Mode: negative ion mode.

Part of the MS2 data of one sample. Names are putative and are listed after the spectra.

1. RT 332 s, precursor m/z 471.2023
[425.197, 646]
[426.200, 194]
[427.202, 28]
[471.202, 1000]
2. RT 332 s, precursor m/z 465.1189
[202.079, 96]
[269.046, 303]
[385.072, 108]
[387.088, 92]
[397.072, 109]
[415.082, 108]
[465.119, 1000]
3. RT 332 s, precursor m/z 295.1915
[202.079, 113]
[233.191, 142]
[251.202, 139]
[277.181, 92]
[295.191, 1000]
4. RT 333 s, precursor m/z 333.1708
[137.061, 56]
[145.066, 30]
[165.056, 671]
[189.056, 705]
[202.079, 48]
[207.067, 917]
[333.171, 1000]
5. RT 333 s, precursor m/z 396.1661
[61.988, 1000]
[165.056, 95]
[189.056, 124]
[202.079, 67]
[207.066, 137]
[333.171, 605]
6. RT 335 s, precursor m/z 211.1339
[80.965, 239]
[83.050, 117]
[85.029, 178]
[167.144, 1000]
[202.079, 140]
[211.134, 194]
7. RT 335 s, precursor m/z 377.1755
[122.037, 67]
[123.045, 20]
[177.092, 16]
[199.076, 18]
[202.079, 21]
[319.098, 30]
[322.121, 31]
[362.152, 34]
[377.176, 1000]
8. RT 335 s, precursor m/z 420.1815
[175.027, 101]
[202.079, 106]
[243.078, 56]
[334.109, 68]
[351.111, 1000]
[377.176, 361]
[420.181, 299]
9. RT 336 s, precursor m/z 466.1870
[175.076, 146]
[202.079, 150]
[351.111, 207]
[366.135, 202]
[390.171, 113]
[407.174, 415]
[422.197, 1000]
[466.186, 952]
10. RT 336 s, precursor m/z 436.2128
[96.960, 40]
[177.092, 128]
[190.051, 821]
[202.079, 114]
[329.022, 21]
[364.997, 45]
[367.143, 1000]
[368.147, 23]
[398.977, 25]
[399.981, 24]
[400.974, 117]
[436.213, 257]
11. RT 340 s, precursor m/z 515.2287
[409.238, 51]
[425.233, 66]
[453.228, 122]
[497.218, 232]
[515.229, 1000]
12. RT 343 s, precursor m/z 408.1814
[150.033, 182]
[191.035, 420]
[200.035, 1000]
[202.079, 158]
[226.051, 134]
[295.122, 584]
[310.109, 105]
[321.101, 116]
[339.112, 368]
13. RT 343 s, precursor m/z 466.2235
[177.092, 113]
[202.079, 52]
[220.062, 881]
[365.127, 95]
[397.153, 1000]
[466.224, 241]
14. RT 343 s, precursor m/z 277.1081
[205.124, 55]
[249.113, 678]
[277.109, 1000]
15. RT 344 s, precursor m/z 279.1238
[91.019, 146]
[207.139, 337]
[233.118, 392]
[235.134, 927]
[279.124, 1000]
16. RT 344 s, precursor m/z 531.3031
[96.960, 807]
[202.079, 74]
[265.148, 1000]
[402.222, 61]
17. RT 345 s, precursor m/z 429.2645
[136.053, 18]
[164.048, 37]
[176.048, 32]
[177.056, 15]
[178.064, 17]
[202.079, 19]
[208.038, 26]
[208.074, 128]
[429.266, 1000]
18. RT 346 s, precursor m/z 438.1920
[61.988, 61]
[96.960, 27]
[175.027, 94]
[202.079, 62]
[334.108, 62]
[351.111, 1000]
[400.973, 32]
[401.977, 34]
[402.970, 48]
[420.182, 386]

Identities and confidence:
1 (471.2023): The ion is C26H31O8-. Estimated probability 0.98.
Annotated peaks: 425.197 C25H29O6- loss of CH2O2; 471.202 C26H31O8- (precursor)
2 (465.1189): Tentative composition C25H21O9-.
Annotated peaks: 269.046 C15H9O5-; 385.072 C23H13O6- loss of C2H8O3; 387.088 C23H15O6- loss of C2H6O3; 397.072 C24H13O6- loss of CH8O3; 415.082 C24H15O7- loss of CH6O2; 465.119 C25H21O9- (precursor)
3 (295.1915): Ion C17H27O4-, likely [M-H]- of C17H28O4; structure open. Estimated probability 0.92.
Annotated peaks: 233.191 C16H25O- loss of CH2O3; 251.202 C16H27O2- loss of CO2; 277.181 C17H25O3- loss of H2O; 295.191 C17H27O4- (precursor)
4 (333.1708): The ion is C19H25O5-. Estimated probability 0.99.
Annotated peaks: 137.061 C8H9O2-; 165.056 C9H9O3-; 189.056 C11H9O3-; 207.067 C11H11O4-; 333.171 C19H25O5- (precursor)
5 (396.1661): Tentative composition C19H26NO8-. Estimated probability 0.85.
Annotated peaks: 165.056 C9H9O3-; 189.056 C11H9O3-; 207.066 C11H11O4-
6 (211.1339): Ion C12H19O3-, likely [M-H]- of C12H20O3; structure open. Estimated probability 0.99.
Annotated peaks: 83.050 C5H7O-; 85.029 C4H5O2-; 167.144 C11H19O- loss of CO2; 211.134 C12H19O3- (precursor)
7 (377.1755): The ion is C24H25O4-.
Annotated peaks: 122.037 C7H6O2-•; 123.045 C7H7O2-; 177.092 C11H13O2-; 199.076 C13H11O2-; 319.098 C20H15O4- loss of C4H10; 322.121 C20H18O4-•; 362.152 C23H22O4-•; 377.176 C24H25O4- (precursor)
8 (420.1815): The ion is C25H26NO5-. Another ion of the same compound would help confirm this. Estimated probability 0.95.
Annotated peaks: 175.027 C9H5NO3-•; 334.109 C20H16NO4- loss of C5H10O; 351.111 C20H17NO5-•; 377.176 C24H25O4- loss of HNCO; 420.181 C25H26NO5- (precursor)
9 (466.1870): Ion C26H28NO7-, likely [M-H]- of C26H29NO7; structure open.
Annotated peaks: 175.076 C11H11O2-; 351.111 C20H17NO5-•; 366.135 C21H20NO5-; 390.171 C24H24NO4- loss of C2H4O3; 407.174 C24H25NO5-•; 422.197 C25H28NO5- loss of CO2; 466.186 C26H28NO7- (precursor)
10 (436.2128): Ion C26H30NO5-, likely [M-H]- of C26H31NO5; structure open. Estimated probability 0.95.
Annotated peaks: 177.092 C11H13O2-; 190.051 C10H8NO3-; 367.143 C21H21NO5-•; 436.213 C26H30NO5- (precursor)
11 (515.2287): Ion C28H35O9-, likely [M-H]- of C28H36O9; structure open. Estimated probability 0.91.
Annotated peaks: 409.238 C26H33O4-; 425.233 C26H33O5- loss of C2H2O4; 453.228 C27H33O6- loss of CH2O3; 497.218 C28H33O8- loss of H2O; 515.229 C28H35O9- (precursor)
Structure candidates for C28H36O9 [M-H]-, most likely first: schirubridilactone F, CC1=CC(C2OC34C(=CCC3C2C)C2C(O)CC3C(C)(C)OC5CC(=O)OC53CC2(O)CC4O)OC1=O (0.28); CC1=CC(C2OC34C(O)CC5(O)CC67OC(=O)CC6OC(C)(C)C7CCC5C35OC5CC4C2C)OC1=O (0.03); not listed (0.69)
12 (408.1814): Tentative composition C24H26NO5-.
Annotated peaks: 150.033 C8H6O3-•; 191.035 C10H7O4-; 200.035 C11H6NO3-; 226.051 C13H8NO3-; 295.122 C18H17NO3-•; 310.109 C18H16NO4- loss of C6H10O; 321.101 C19H15NO4-•; 339.112 C19H17NO5-•
13 (466.2235): Ion C27H32NO6-, likely [M-H]- of C27H33NO6; structure open. Estimated probability 0.90.
Annotated peaks: 177.092 C11H13O2-; 220.062 C11H10NO4-; 397.153 C22H23NO6-•; 466.224 C27H32NO6- (precursor)
14 (277.1081): The ion is C15H17O5-. Another ion of the same compound would help confirm this. Estimated probability 0.97.
Annotated peaks: 205.124 C13H17O2- loss of C2O3; 249.113 C14H17O4- loss of CO; 277.109 C15H17O5- (precursor)
15 (279.1238): The ion is C15H19O5-. Estimated probability 1.00.
Annotated peaks: 207.139 C13H19O2- loss of C2O3; 233.118 C14H17O3- loss of CH2O2; 235.134 C14H19O3- loss of CO2; 279.124 C15H19O5- (precursor)
16 (531.3031): The ion is C24H51O8S2-. Another ion of the same compound would help confirm this. Estimated probability 0.95.
Annotated peaks: 96.960 HO4S-; 265.148 C12H25O4S-
17 (429.2645): Tentative composition C26H37O5-.
Annotated peaks: 136.053 C8H8O2-•; 164.048 C9H8O3-•; 176.048 C10H8O3-•; 177.056 C10H9O3-; 178.064 C10H10O3-•; 208.038 C10H8O5-•; 208.074 C11H12O4-•; 429.266 C26H37O5- (precursor)
18 (438.1920): Ion C25H28NO6-, likely [M-H]- of C25H29NO6; structure open. Estimated probability 0.94.
Annotated peaks: 334.108 C20H16NO4-; 351.111 C20H17NO5-•; 420.182 C25H26NO5- loss of H2O
